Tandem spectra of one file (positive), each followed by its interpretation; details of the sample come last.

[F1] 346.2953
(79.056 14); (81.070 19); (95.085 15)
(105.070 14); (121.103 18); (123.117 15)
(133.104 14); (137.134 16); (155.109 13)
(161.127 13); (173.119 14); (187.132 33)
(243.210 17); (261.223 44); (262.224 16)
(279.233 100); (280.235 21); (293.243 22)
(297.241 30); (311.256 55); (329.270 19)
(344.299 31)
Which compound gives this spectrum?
Ion C19H40NO4+, likely [M+NH4]+ of C19H36O4; structure open. Confidence 0.92. Retention 423 s.
Peak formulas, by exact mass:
- 81.070 C6H9+
- 95.085 C7H11+
- 105.070 C8H9+
- 123.117 C9H15+
- 137.134 C10H17+
- 187.132 C10H19O3+ (C9H21NO lost)
- 243.210 C18H27+ (CH13NO4 lost)
- 261.223 C18H29O+ (CH11NO3 lost)
- 279.233 C18H31O2+ (CH9NO2 lost)
- 297.241 C18H33O3+ (CH7NO lost)
- 311.256 C19H35O3+ (H2O + NH3 lost)
- 329.270 C19H37O4+ (NH3 lost)

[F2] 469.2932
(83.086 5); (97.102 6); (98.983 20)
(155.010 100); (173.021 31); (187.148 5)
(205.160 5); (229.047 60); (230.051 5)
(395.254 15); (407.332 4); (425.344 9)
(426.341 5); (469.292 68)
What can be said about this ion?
Lipid LPG O-16:1 (C22H45O8P, [M+H]+); chains and positions are not fixed. Confidence 0.91. Retention 468 s.
Peak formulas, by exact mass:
- 83.086 C6H11+
- 97.102 C7H13+
- 98.983 H4O4P+
- 155.010 C3H8O5P+
- 173.021 C3H10O6P+
- 187.148 C14H19+
- 205.160 C14H21O+
- 229.047 C6H14O7P+
- 395.254 C19H40O6P+ (C3H6O2 lost)
- 469.292 C22H46O8P+ (precursor)

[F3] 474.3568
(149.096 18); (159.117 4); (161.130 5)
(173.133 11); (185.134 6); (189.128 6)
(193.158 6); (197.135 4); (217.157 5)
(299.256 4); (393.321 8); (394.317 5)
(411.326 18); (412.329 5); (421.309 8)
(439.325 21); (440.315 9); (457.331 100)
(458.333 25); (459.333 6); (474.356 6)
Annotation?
Ion C29H48NO4+, likely [M+NH4]+ of C29H44O4; structure open. Confidence 0.92. Retention 415 s.
Peak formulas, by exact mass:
- 149.096 C10H13O+
- 159.117 C12H15+
- 173.133 C13H17+
- 185.134 C14H17+
- 189.128 C13H17O+
- 193.158 C13H21O+
- 217.157 C15H21O+
- 299.256 C18H35O3+ (C11H13NO lost)
- 411.326 C28H43O2+ (CH5NO2 lost)
- 421.309 C29H41O2+ (2 H2O + NH3 lost)
- 440.315 C28H42NO3+ (CH6O lost)
- 457.331 C29H45O4+ (NH3 lost)
- 474.356 C29H48NO4+ (precursor)

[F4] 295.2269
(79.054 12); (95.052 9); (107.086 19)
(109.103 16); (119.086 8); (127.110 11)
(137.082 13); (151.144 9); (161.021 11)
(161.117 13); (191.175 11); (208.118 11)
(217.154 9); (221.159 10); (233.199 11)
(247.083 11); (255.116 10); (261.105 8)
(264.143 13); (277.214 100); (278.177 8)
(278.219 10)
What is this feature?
Ion formula C18H31O3+; adduct and structure open. Confidence 0.99. Retention 455 s.
Peak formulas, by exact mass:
- 79.054 C6H7+
- 107.086 C8H11+ (C10H20O3 lost)
- 119.086 C9H11+ (C9H20O3 lost)
- 161.117 C8H17O3+ (C10H14 lost)
- 277.214 C18H29O2+ (H2O lost)

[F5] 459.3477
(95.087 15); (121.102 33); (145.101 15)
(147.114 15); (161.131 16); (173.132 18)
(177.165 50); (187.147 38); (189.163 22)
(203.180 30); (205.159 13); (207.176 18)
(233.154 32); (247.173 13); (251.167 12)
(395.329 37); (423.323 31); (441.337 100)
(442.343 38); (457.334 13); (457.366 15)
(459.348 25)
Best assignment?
Ion C29H47O4+, likely [M+H]+ of C29H46O4; structure open. Class: Prenol lipids. Confidence 0.82. Retention 403 s.
Peak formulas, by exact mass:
- 95.087 C7H11+
- 121.102 C9H13+
- 145.101 C11H13+
- 173.132 C13H17+
- 177.165 C13H21+
- 187.147 C14H19+
- 189.163 C14H21+
- 203.180 C15H23+
- 205.159 C14H21O+
- 233.154 C15H21O2+
- 395.329 C28H43O+ (CH2O2 + H2O lost)
- 423.323 C29H43O2+ (2 H2O lost)
- 441.337 C29H45O3+ (H2O lost)
- 459.348 C29H47O4+ (precursor)

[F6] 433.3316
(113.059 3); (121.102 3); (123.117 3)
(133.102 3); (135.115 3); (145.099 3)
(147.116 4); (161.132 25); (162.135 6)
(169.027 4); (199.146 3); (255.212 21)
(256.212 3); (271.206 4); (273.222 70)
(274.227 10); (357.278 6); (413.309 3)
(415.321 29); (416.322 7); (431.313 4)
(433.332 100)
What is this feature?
Ion C27H45O4+, likely [M+H]+ of C27H44O4; structure open. Confidence 0.94. Retention 461 s.
Peak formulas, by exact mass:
- 113.059 C6H9O2+
- 121.102 C9H13+
- 123.117 C9H15+
- 133.102 C10H13+
- 161.132 C12H17+
- 255.212 C19H27+ (C8H18O4 lost)
- 271.206 C19H27O+ (C8H18O3 lost)
- 273.222 C19H29O+ (C8H16O3 lost)
- 357.278 C24H37O2+ (C3H8O2 lost)
- 415.321 C27H43O3+ (H2O lost)
- 433.332 C27H45O4+ (precursor)

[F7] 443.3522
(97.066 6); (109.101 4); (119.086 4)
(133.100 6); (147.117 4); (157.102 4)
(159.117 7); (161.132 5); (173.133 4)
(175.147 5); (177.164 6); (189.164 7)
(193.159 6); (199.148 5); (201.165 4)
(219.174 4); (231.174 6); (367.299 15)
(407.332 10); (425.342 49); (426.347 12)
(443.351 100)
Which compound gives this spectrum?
Ion formula C29H47O3+; adduct and structure open. Confidence 1.00. Retention 438 s.
Peak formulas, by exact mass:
- 97.066 C6H9O+
- 109.101 C8H13+
- 119.086 C9H11+
- 133.100 C10H13+
- 147.117 C11H15+
- 157.102 C12H13+
- 159.117 C12H15+
- 161.132 C12H17+
- 173.133 C13H17+
- 175.147 C13H19+
- 177.164 C13H21+
- 189.164 C14H21+
- 193.159 C13H21O+
- 199.148 C15H19+
- 201.165 C15H21+
- 219.174 C15H23O+
- 231.174 C16H23O+
- 367.299 C26H39O+ (C3H8O2 lost)
- 407.332 C29H43O+ (2 H2O lost)
- 425.342 C29H45O2+ (H2O lost)
- 443.351 C29H47O3+ (precursor)

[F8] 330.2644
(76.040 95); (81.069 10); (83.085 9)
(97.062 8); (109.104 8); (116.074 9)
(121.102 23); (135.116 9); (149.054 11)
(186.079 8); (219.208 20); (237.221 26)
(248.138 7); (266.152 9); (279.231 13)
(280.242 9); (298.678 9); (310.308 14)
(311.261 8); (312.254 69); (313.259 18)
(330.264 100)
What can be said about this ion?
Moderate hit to 3-hydroxyhexadecanoyl glycine, CCCCCCCCCCCCCC(O)CC(=O)NCC(=O)O; C18H35NO4 as [M+H]+. The formula is firmer than the structure. Branching and double-bond position are not determined by this spectrum. (Organic acids and derivatives / Carboxylic acids and derivatives). Retention 453 s.
Peak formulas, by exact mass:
- 76.040 C2H6NO2+
- 81.069 C6H9+
- 83.085 C6H11+
- 121.102 C9H13+
- 135.116 C10H15+ (C8H21NO4 lost)
- 237.221 C16H29O+ (C2H7NO3 lost)
- 312.254 C18H34NO3+ (H2O lost)
- 330.264 C18H36NO4+ (precursor)

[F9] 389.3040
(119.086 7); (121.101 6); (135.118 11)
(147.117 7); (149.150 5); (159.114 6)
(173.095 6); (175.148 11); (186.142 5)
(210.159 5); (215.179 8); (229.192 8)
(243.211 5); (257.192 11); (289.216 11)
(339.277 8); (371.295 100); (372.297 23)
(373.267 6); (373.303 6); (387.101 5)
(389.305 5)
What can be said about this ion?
Ion formula C25H41O3+; adduct and structure open. Class: Steroids and steroid derivatives. Confidence 0.98. Retention 466 s.
Peak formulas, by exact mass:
- 119.086 C9H11+
- 121.101 C9H13+
- 135.118 C10H15+
- 147.117 C11H15+
- 173.095 C12H13O+
- 175.148 C13H19+
- 215.179 C16H23+ (C9H18O3 lost)
- 243.211 C18H27+ (C7H14O3 lost)
- 257.192 C18H25O+ (C7H16O2 lost)
- 289.216 C19H29O2+ (C6H12O lost)
- 371.295 C25H39O2+ (H2O lost)
- 389.305 C25H41O3+ (precursor)

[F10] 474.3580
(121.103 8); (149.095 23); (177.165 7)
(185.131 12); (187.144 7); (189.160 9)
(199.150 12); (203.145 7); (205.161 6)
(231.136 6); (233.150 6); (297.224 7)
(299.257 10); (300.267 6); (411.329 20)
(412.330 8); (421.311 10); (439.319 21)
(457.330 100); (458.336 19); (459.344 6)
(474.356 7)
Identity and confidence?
Ion C29H48NO4+, likely [M+NH4]+ of C29H44O4; structure open. Confidence 0.93. Retention 414 s.
Peak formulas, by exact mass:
- 149.095 C10H13O+
- 177.165 C13H21+
- 185.131 C14H17+
- 231.136 C15H19O2+
- 299.257 C18H35O3+ (C11H13NO lost)
- 300.267 C21H34N+ (C8H14O4 lost)
- 411.329 C28H43O2+ (CH5NO2 lost)
- 421.311 C29H41O2+ (2 H2O + NH3 lost)
- 439.319 C29H43O3+ (H2O + NH3 lost)
- 457.330 C29H45O4+ (NH3 lost)
- 474.356 C29H48NO4+ (precursor)

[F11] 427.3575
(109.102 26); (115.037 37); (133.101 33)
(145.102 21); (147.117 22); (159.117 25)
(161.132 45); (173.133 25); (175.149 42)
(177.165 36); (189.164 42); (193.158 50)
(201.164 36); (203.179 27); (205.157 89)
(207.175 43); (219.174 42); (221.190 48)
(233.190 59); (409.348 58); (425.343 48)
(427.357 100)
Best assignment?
Ion formula C29H47O2+; adduct and structure open. Class: Prenol lipids. Confidence 1.00. Retention 437 s.
Peak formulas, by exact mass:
- 109.102 C8H13+
- 133.101 C10H13+
- 145.102 C11H13+
- 147.117 C11H15+
- 159.117 C12H15+
- 161.132 C12H17+
- 173.133 C13H17+
- 175.149 C13H19+
- 177.165 C13H21+
- 189.164 C14H21+
- 193.158 C13H21O+
- 201.164 C15H21+
- 203.179 C15H23+
- 205.157 C14H21O+
- 207.175 C14H23O+
- 219.174 C15H23O+
- 221.190 C15H25O+
- 233.190 C16H25O+ (C13H22O lost)
- 409.348 C29H45O+ (H2O lost)
- 427.357 C29H47O2+ (precursor)

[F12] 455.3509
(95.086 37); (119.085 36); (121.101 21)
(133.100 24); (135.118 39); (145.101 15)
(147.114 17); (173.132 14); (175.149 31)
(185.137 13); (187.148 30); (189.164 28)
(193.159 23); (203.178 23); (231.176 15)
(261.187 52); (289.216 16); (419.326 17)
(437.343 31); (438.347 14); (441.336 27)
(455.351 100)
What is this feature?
Ion formula C30H47O3+; adduct and structure open. Confidence 0.97. Retention 406 s.
Peak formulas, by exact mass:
- 95.086 C7H11+
- 119.085 C9H11+
- 121.101 C9H13+
- 133.100 C10H13+
- 135.118 C10H15+
- 145.101 C11H13+
- 173.132 C13H17+
- 175.149 C13H19+
- 187.148 C14H19+
- 189.164 C14H21+
- 193.159 C13H21O+
- 203.178 C15H23+
- 231.176 C16H23O+
- 261.187 C17H25O2+ (C13H22O lost)
- 289.216 C19H29O2+ (C11H18O lost)
- 437.343 C30H45O2+ (H2O lost)
- 441.336 C29H45O3+ (CH2 lost)
- 455.351 C30H47O3+ (precursor)

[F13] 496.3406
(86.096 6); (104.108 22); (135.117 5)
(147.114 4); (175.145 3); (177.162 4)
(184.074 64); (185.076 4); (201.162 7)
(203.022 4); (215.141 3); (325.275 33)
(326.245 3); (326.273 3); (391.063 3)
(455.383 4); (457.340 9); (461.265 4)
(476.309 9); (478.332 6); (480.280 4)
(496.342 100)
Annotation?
Fragments are those of a lysophosphatidylcholine. Mass fits LPC 16:0, C24H50NO7P, as [M+H]+. Retention 437 s.
Peak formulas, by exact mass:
- 86.096 C5H12N+
- 104.108 C5H14NO+
- 135.117 C10H15+
- 184.074 C5H15NO4P+
- 201.162 C15H21+
- 325.275 C20H37O3+ (C4H14NO4P lost)
- 326.245 C15H37NO4P+ (C9H14O3 lost)
- 478.332 C24H49NO6P+ (H2O lost)
- 496.342 C24H51NO7P+ (precursor)

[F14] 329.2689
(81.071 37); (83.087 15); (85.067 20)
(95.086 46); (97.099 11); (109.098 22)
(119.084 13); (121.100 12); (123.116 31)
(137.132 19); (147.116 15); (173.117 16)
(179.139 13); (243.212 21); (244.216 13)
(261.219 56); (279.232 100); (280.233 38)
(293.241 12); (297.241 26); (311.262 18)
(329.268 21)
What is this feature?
Ion formula C19H37O4+; adduct and structure open. Confidence 1.00. Retention 423 s.
Peak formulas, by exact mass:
- 81.071 C6H9+
- 83.087 C6H11+
- 95.086 C7H11+
- 119.084 C9H11+
- 123.116 C9H15+
- 137.132 C10H17+ (C9H20O4 lost)
- 147.116 C11H15+ (C8H22O4 lost)
- 173.117 C9H17O3+ (C10H20O lost)
- 243.212 C18H27+ (CH10O4 lost)
- 279.232 C18H31O2+ (CH6O2 lost)
- 297.241 C18H33O3+ (CH4O lost)
- 329.268 C19H37O4+ (precursor)

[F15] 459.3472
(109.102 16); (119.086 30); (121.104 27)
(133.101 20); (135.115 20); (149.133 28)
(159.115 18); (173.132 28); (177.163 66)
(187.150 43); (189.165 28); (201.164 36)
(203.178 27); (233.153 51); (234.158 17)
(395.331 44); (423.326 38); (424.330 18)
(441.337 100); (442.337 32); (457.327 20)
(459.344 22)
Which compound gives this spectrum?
Ion C29H47O4+, likely [M+H]+ of C29H46O4; structure open. Class: Prenol lipids. Confidence 0.82. Retention 404 s.
Peak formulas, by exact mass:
- 109.102 C8H13+
- 119.086 C9H11+
- 133.101 C10H13+
- 149.133 C11H17+
- 173.132 C13H17+
- 177.163 C13H21+
- 189.165 C14H21+
- 201.164 C15H21+
- 203.178 C15H23+
- 233.153 C15H21O2+
- 395.331 C28H43O+ (CH2O2 + H2O lost)
- 423.326 C29H43O2+ (2 H2O lost)
- 441.337 C29H45O3+ (H2O lost)
- 459.344 C29H47O4+ (precursor)

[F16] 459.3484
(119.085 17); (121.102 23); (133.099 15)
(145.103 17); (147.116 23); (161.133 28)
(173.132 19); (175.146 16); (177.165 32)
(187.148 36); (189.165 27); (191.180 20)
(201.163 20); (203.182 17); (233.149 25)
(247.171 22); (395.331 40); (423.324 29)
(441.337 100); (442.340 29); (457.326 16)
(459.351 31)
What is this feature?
Ion C29H47O4+, likely [M+H]+ of C29H46O4; structure open. Class: Prenol lipids. Confidence 0.80. Retention 405 s.
Peak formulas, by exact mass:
- 119.085 C9H11+
- 121.102 C9H13+
- 147.116 C11H15+
- 161.133 C12H17+
- 173.132 C13H17+
- 177.165 C13H21+
- 187.148 C14H19+
- 189.165 C14H21+
- 191.180 C14H23+
- 201.163 C15H21+
- 247.171 C16H23O2+
- 395.331 C28H43O+ (CH2O2 + H2O lost)
- 423.324 C29H43O2+ (2 H2O lost)
- 441.337 C29H45O3+ (H2O lost)
- 459.351 C29H47O4+ (precursor)

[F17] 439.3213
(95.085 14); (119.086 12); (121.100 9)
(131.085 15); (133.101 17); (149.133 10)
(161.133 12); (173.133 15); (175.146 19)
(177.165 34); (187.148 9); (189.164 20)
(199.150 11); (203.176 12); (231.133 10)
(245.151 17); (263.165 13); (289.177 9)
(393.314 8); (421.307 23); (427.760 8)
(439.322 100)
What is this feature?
Ion formula C29H43O3+; adduct and structure open. Confidence 0.99. Retention 431 s.
Peak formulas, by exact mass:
- 95.085 C7H11+
- 119.086 C9H11+
- 131.085 C10H11+
- 133.101 C10H13+
- 149.133 C11H17+
- 161.133 C12H17+
- 173.133 C13H17+
- 177.165 C13H21+
- 187.148 C14H19+
- 189.164 C14H21+
- 263.165 C16H23O3+ (C13H20 lost)
- 393.314 C28H41O+ (CH2O2 lost)
- 421.307 C29H41O2+ (H2O lost)
- 439.322 C29H43O3+ (precursor)

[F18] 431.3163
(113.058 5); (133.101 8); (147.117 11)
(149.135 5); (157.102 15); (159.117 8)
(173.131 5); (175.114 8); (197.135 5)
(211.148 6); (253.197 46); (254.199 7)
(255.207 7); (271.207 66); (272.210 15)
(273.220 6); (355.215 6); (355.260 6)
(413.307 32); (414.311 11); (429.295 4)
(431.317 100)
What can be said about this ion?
Ion C27H43O4+, likely [M+H]+ of C27H42O4; structure open. Class: Steroids and steroid derivatives. Confidence 0.95. Retention 445 s.
Peak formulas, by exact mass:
- 113.058 C6H9O2+
- 133.101 C10H13+
- 147.117 C11H15+
- 157.102 C12H13+
- 159.117 C12H15+
- 211.148 C16H19+
- 253.197 C19H25+ (C8H18O4 lost)
- 271.207 C19H27O+ (C8H16O3 lost)
- 273.220 C19H29O+ (C8H14O3 lost)
- 413.307 C27H41O3+ (H2O lost)
- 431.317 C27H43O4+ (precursor)

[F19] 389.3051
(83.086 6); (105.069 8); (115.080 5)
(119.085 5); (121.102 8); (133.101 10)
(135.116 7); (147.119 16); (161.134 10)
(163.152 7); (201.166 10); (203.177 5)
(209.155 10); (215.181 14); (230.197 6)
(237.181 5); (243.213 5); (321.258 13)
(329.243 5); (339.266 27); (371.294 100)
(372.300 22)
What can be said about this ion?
Ion formula C25H41O3+; adduct and structure open. Class: Steroids and steroid derivatives. Confidence 1.00. Retention 467 s.
Peak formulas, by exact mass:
- 83.086 C6H11+
- 105.069 C8H9+
- 119.085 C9H11+
- 121.102 C9H13+
- 133.101 C10H13+
- 135.116 C10H15+
- 209.155 C13H21O2+ (C12H20O lost)
- 215.181 C16H23+ (C9H18O3 lost)
- 321.258 C24H33+ (CH8O3 lost)
- 339.266 C24H35O+ (CH6O2 lost)
- 371.294 C25H39O2+ (H2O lost)

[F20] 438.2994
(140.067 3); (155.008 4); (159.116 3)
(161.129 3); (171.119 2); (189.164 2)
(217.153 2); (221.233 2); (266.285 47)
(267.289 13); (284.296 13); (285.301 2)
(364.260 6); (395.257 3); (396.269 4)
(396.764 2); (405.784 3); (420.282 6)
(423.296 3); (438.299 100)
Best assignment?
Ion C21H45NO6P+, likely [M+H]+ of C21H44NO6P; structure open. Class: Glycerophospholipids. Confidence 0.91. Retention 447 s.
Peak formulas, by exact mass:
- 159.116 C12H15+
- 189.164 C14H21+
- 266.285 C18H36N+ (C3H9O6P lost)
- 284.296 C18H38NO+ (C3H7O5P lost)
- 364.260 C18H39NO4P+ (C3H6O2 lost)
- 395.257 C19H40O6P+ (C2H5N lost)
- 438.299 C21H45NO6P+ (precursor)

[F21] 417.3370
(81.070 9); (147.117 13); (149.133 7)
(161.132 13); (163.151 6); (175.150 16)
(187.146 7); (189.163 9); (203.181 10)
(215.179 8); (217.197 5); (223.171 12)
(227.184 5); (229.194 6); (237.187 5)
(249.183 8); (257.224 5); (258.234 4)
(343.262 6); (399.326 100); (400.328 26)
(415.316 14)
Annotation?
Ion formula C27H45O3+; adduct and structure open. Class: Steroids and steroid derivatives. Confidence 1.00. Retention 467 s.
Structure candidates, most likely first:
- 3-hydroxy-5-cholestenoic acid, CC(CCCC(C)C1CCC2C3CC=C4CC(O)CCC4(C)C3CCC12C)C(=O)O as [M+H]+: 18%
- 3beta,7beta-Dihydroxy-5beta-cholestan-26-oic acid, CC(CCCC(C)C1CCC2C3C(O)CC4CC(O)CCC4(C)C3CCC12C)C(=O)O as [M+H-H2O]+: 5%
- not listed: 77%
Peak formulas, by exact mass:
- 81.070 C6H9+
- 147.117 C11H15+
- 149.133 C11H17+
- 161.132 C12H17+
- 189.163 C14H21+
- 215.179 C16H23+
- 217.197 C16H25+
- 223.171 C14H23O2+ (C13H22O lost)
- 229.194 C17H25+ (C10H20O3 lost)
- 249.183 C16H25O2+ (C11H20O lost)
- 343.262 C23H35O2+ (C4H10O lost)
- 399.326 C27H43O2+ (H2O lost)

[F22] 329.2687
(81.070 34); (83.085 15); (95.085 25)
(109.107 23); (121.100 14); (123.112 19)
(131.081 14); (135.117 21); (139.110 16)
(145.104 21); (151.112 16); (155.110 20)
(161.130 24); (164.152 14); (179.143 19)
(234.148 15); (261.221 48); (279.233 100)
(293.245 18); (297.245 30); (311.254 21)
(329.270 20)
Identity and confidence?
Ion formula C19H37O4+; adduct and structure open. Confidence 0.95. Retention 422 s.
Peak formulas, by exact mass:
- 81.070 C6H9+
- 83.085 C6H11+
- 95.085 C7H11+
- 121.100 C9H13+
- 135.117 C10H15+ (C9H22O4 lost)
- 151.112 C10H15O+ (C9H22O3 lost)
- 179.143 C12H19O+ (C7H18O3 lost)
- 261.221 C18H29O+ (CH8O3 lost)
- 279.233 C18H31O2+ (CH6O2 lost)
- 293.245 C19H33O2+ (2 H2O lost)
- 329.270 C19H37O4+ (precursor)

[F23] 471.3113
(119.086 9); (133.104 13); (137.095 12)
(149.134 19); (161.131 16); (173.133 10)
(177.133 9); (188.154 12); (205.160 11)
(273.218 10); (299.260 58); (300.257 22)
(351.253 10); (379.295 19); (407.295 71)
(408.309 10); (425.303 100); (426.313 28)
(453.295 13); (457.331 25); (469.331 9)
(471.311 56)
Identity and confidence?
Ion formula C29H43O5+; adduct and structure open. Confidence 0.98. Retention 418 s.
Peak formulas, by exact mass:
- 119.086 C9H11+
- 161.131 C12H17+
- 173.133 C13H17+
- 205.160 C14H21O+
- 299.260 C18H35O3+ (C11H8O2 lost)
- 351.253 C21H35O4+ (C8H8O lost)
- 407.295 C28H39O2+ (CH2O2 + H2O lost)
- 425.303 C28H41O3+ (CH2O2 lost)
- 471.311 C29H43O5+ (precursor)

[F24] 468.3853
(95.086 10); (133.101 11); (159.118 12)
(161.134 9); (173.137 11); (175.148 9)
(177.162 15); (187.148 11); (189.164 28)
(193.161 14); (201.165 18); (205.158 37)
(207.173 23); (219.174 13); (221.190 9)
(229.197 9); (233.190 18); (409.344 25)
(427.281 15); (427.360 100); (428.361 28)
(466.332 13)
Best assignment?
Ion formula C31H50NO2+; adduct and structure open. Another ion of the same compound would help confirm this. Confidence 0.91. Retention 438 s.
Peak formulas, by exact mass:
- 95.086 C7H11+
- 133.101 C10H13+
- 159.118 C12H15+
- 161.134 C12H17+
- 175.148 C13H19+
- 187.148 C14H19+
- 189.164 C14H21+
- 201.165 C15H21+
- 205.158 C14H21O+
- 207.173 C14H23O+
- 219.174 C15H23O+
- 221.190 C15H25O+
- 229.197 C17H25+
- 233.190 C16H25O+
- 409.344 C29H45O+ (C2H5NO lost)
- 427.360 C29H47O2+ (C2H3N lost)

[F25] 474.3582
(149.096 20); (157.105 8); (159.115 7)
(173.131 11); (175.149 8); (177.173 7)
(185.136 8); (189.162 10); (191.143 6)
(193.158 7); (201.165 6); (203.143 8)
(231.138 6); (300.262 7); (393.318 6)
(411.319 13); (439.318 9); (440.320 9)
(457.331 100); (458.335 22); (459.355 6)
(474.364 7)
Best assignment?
Ion formula C29H48NO4+; adduct and structure open. Confidence 0.96. Retention 416 s.
Peak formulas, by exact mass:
- 149.096 C10H13O+
- 173.131 C13H17+
- 175.149 C13H19+
- 191.143 C13H19O+
- 193.158 C13H21O+
- 201.165 C15H21+
- 203.143 C14H19O+
- 231.138 C15H19O2+
- 393.318 C28H41O+ (CH7NO3 lost)
- 439.318 C29H43O3+ (H2O + NH3 lost)
- 457.331 C29H45O4+ (NH3 lost)

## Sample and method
Sample origin: Mus musculus
MS platform: Bruker impact HD (Q-TOF)
Material: cecum
Time: embryonic day 17.5
Dataset: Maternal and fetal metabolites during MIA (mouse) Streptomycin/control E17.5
